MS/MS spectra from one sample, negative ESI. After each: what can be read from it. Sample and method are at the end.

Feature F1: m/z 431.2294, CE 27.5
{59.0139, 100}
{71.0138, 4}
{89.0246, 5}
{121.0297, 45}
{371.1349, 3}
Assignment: Ion formula C21H35O9-; adduct and structure open. Confidence 1.00.
Fragment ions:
- 121.0297 = C7H5O2-
- 89.0246 = C3H5O3-
- 59.0139 = C2H3O2-

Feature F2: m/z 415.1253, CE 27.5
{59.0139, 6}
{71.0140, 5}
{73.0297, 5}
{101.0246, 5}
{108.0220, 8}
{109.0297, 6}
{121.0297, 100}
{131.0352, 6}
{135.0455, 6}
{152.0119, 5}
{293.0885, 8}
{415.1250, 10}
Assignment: Ion C18H23O11-, likely [M-H]- of C18H24O11; structure open. Class: Organooxygen compounds. Confidence 0.96.
Fragment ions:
- 415.1250 = C18H23O11- precursor
- 293.0885 = C11H17O9- (loss of C7H6O2)
- 135.0455 = C8H7O2-
- 131.0352 = C5H7O4-
- 121.0297 = C7H5O2-
- 109.0297 = C6H5O2-
- 101.0246 = C4H5O3-
- 73.0297 = C3H5O2-
- 71.0140 = C3H3O2-
- 59.0139 = C2H3O2-
Chance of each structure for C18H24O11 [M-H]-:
- Paeonicluside, O=Cc1ccccc1OC1OC(COC2OCC(O)C(O)C2O)C(O)C(O)C1O: 10%
- O=C(OC1OC(COC2OCC(O)C(O)C2O)C(O)C(O)C1O)c1ccccc1: 4%
- none of these: 86%

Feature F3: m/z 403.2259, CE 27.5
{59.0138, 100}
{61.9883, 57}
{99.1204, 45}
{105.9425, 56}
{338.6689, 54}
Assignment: Not annotated.

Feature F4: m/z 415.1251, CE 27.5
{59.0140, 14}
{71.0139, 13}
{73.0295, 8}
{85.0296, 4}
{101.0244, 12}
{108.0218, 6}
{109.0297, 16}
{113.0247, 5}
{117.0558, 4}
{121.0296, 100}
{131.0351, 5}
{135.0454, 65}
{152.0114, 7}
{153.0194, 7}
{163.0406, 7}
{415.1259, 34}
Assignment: Ion C18H23O11-, likely [M-H]- of C18H24O11; structure open. Confidence 0.96.
Fragment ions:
- 415.1259 = C18H23O11- precursor
- 163.0406 = C9H7O3-
- 153.0194 = C7H5O4-
- 135.0454 = C8H7O2-
- 131.0351 = C5H7O4-
- 121.0296 = C7H5O2-
- 113.0247 = C5H5O3-
- 109.0297 = C6H5O2-
- 101.0244 = C4H5O3-
- 85.0296 = C4H5O2-
- 73.0295 = C3H5O2-
- 71.0139 = C3H3O2-
- 59.0140 = C2H3O2-

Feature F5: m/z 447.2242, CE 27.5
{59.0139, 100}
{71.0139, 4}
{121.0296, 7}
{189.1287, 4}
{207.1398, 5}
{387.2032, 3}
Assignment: Ion formula C21H35O10-; adduct and structure open. Class: Prenol lipids. Confidence 1.00.
Fragment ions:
- 207.1398 = C13H19O2-
- 121.0296 = C7H5O2-
- 71.0139 = C3H3O2-
- 59.0139 = C2H3O2-

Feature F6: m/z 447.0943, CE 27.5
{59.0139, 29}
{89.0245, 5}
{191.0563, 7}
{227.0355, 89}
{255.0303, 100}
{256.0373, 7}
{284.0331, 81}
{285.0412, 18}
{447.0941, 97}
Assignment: Kaempferol-3-O-glucoside, C21H20O11, [M-H]-, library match (level 2). SMILES O=c1c(OC2OC(CO)C(O)C(O)C2O)c(-c2ccc(O)cc2)oc2cc(O)cc(O)c12 No standard was run, so an isomer is possible. Compound class: Flavonoids.
Fragment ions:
- 447.0941 = C21H19O11- precursor
- 285.0412 = C15H9O6- (loss of C6H10O5)
- 284.0331 = C15H8O6-•
- 227.0355 = C13H7O4-

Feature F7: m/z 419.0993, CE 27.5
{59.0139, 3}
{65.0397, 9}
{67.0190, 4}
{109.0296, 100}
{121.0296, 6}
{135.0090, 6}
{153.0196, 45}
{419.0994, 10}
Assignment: Ion C20H19O10-, likely [M-H]- of C20H20O10; structure open. Confidence 0.98.
Fragment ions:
- 419.0994 = C20H19O10- precursor
- 153.0196 = C7H5O4-
- 121.0296 = C7H5O2-
- 109.0296 = C6H5O2-
- 65.0397 = C5H5-

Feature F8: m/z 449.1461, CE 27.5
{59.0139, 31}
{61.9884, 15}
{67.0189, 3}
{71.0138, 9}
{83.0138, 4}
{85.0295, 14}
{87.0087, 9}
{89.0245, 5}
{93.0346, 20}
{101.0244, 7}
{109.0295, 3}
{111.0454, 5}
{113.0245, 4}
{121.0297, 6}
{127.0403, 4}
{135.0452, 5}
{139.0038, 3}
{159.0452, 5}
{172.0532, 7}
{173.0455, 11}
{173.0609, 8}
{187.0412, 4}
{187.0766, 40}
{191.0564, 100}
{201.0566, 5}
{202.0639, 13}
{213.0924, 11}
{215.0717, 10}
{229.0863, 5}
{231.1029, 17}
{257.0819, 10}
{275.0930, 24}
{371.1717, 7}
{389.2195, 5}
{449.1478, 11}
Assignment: Ion formula C22H25O10-; adduct and structure open. Class: Organooxygen compounds. Confidence 0.99.
Fragment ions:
- 449.1478 = C22H25O10- precursor
- 275.0930 = C15H15O5- (loss of C7H10O5)
- 257.0819 = C15H13O4- (loss of C7H12O6)
- 231.1029 = C14H15O3-
- 215.0717 = C13H11O3-
- 213.0924 = C14H13O2-
- 202.0639 = C12H10O3-•
- 201.0566 = C12H9O3-
- 191.0564 = C7H11O6-
- 187.0766 = C12H11O2-
- 173.0609 = C11H9O2-
- 173.0455 = C7H9O5-
- 159.0452 = C10H7O2-
- 135.0452 = C8H7O2-
- 121.0297 = C7H5O2-
- 111.0454 = C6H7O2-
- 101.0244 = C4H5O3-
- 93.0346 = C6H5O-
- 89.0245 = C3H5O3-
- 87.0087 = C3H3O3-
- 85.0295 = C4H5O2-
- 71.0138 = C3H3O2-
- 59.0139 = C2H3O2-

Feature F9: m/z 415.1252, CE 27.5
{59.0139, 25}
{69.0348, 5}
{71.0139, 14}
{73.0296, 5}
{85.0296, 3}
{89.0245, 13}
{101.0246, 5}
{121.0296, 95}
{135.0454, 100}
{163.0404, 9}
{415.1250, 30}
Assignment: Ion C18H23O11-, likely [M-H]- of C18H24O11; structure open. Confidence 0.98.
Fragment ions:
- 415.1250 = C18H23O11- precursor
- 163.0404 = C9H7O3-
- 135.0454 = C8H7O2-
- 121.0296 = C7H5O2-
- 101.0246 = C4H5O3-
- 89.0245 = C3H5O3-
- 73.0296 = C3H5O2-
- 71.0139 = C3H3O2-
- 69.0348 = C4H5O-
- 59.0139 = C2H3O2-

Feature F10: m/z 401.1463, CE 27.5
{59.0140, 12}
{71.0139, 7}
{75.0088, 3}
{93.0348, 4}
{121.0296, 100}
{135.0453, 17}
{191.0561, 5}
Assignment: Ion C18H25O10-, likely [M-H]- of C18H26O10; structure open. Class: Fatty Acyls. Confidence 0.97.
Fragment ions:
- 191.0561 = C7H11O6-
- 135.0453 = C8H7O2-
- 121.0296 = C7H5O2-
- 93.0348 = C6H5O-
- 71.0139 = C3H3O2-
- 59.0140 = C2H3O2-
Chance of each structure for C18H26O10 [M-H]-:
- CC(O)(COC1OC(COC(=O)c2ccccc2)C(O)C(O)C1O)C(O)CO (in silico): 19%
- none of these: 81%

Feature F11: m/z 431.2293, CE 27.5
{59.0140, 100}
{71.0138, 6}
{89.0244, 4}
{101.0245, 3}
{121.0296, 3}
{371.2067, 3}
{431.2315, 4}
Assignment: Ion formula C21H35O9-; adduct and structure open. Confidence 1.00.
Fragment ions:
- 431.2315 = C21H35O9- precursor
- 89.0244 = C3H5O3-
- 71.0138 = C3H3O2-
- 59.0140 = C2H3O2-

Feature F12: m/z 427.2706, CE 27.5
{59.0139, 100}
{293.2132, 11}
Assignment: Ion formula C23H39O7-; adduct and structure open. Confidence 1.00.
Fragment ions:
- 293.2132 = C18H29O3- (loss of C5H10O4)
- 59.0139 = C2H3O2-

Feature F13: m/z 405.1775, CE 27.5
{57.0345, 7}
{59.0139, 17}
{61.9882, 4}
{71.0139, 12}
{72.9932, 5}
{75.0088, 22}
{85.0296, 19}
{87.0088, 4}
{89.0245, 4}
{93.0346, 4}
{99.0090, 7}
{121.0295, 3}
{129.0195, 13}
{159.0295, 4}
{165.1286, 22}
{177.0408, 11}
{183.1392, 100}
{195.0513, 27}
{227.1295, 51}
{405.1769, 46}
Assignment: Ion C18H29O10-, likely [M-H]- of C18H30O10; structure open. Confidence 0.99.
Fragment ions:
- 405.1769 = C18H29O10- precursor
- 227.1295 = C12H19O4- (loss of C6H10O6)
- 195.0513 = C6H11O7-
- 183.1392 = C11H19O2-
- 177.0408 = C6H9O6-
- 165.1286 = C11H17O-
- 159.0295 = C6H7O5-
- 129.0195 = C5H5O4-
- 99.0090 = C4H3O3-
- 89.0245 = C3H5O3-
- 85.0296 = C4H5O2-
- 75.0088 = C2H3O3-
- 72.9932 = C2HO3-
- 71.0139 = C3H3O2-
- 59.0139 = C2H3O2-
- 57.0345 = C3H5O-

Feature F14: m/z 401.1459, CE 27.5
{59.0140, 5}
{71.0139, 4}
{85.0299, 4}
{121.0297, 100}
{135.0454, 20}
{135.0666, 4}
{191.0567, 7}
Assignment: Ion C18H25O10-, likely [M-H]- of C18H26O10; structure open. Class: Fatty Acyls. Confidence 0.98.
Fragment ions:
- 191.0567 = C7H11O6-
- 135.0454 = C8H7O2-
- 121.0297 = C7H5O2-
- 71.0139 = C3H3O2-
- 59.0140 = C2H3O2-
Chance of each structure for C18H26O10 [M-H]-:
- CC(O)(COC1OC(COC(=O)c2ccccc2)C(O)C(O)C1O)C(O)CO (in silico): 19%
- none of these: 81%

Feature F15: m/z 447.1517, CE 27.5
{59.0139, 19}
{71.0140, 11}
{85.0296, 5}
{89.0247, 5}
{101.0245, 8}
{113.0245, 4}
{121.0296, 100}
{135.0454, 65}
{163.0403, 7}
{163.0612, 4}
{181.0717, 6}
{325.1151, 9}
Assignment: Ion C19H27O12-, likely [M-H]- of C19H28O12; structure open. Class: Fatty Acyls. Confidence 0.99.
Fragment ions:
- 325.1151 = C12H21O10- (loss of C7H6O2)
- 181.0717 = C6H13O6-
- 163.0612 = C6H11O5-
- 163.0403 = C9H7O3-
- 135.0454 = C8H7O2-
- 121.0296 = C7H5O2-
- 113.0245 = C5H5O3-
- 101.0245 = C4H5O3-
- 89.0247 = C3H5O3-
- 85.0296 = C4H5O2-
- 71.0140 = C3H3O2-
- 59.0139 = C2H3O2-
Chance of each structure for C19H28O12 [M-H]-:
- O=C(OCC1OC(OCC(O)C(O)C(O)C(O)CO)C(O)C(O)C1O)c1ccccc1: 50%
- none of these: 50%

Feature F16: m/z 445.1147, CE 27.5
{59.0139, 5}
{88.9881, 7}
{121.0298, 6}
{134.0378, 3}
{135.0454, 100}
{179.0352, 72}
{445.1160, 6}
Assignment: Ion C22H21O10-, likely [M-H]- of C22H22O10; structure open. Confidence 0.98.
Fragment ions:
- 445.1160 = C22H21O10- precursor
- 179.0352 = C9H7O4-
- 135.0454 = C8H7O2-
- 121.0298 = C7H5O2-
- 88.9881 = C2HO4-
- 59.0139 = C2H3O2-

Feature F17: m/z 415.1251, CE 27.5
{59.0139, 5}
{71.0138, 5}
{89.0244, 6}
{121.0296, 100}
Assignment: Ion C18H23O11-, likely [M-H]- of C18H24O11; structure open. Confidence 0.96.
Fragment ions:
- 121.0296 = C7H5O2-
- 89.0244 = C3H5O3-
- 71.0138 = C3H3O2-
- 59.0139 = C2H3O2-
Chance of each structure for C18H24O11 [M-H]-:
- Paeonicluside, O=Cc1ccccc1OC1OC(COC2OCC(O)C(O)C2O)C(O)C(O)C1O: 10%
- O=C(OC1OC(COC2OCC(O)C(O)C2O)C(O)C(O)C1O)c1ccccc1: 4%
- none of these: 86%

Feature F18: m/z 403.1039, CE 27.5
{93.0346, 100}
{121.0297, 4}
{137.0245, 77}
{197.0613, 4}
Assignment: Ion C20H19O9-, likely [M-H]- of C20H20O9; structure open. Class: Benzene and substituted derivatives. Confidence 0.99.
Fragment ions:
- 197.0613 = C13H9O2-
- 137.0245 = C7H5O3-
- 93.0346 = C6H5O-

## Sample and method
Study organism: Prunus persica
Mass spectrometer: Q Exactive
Dataset: Reference metabolome of Prunus persica, several tissues, redundant spectra removed
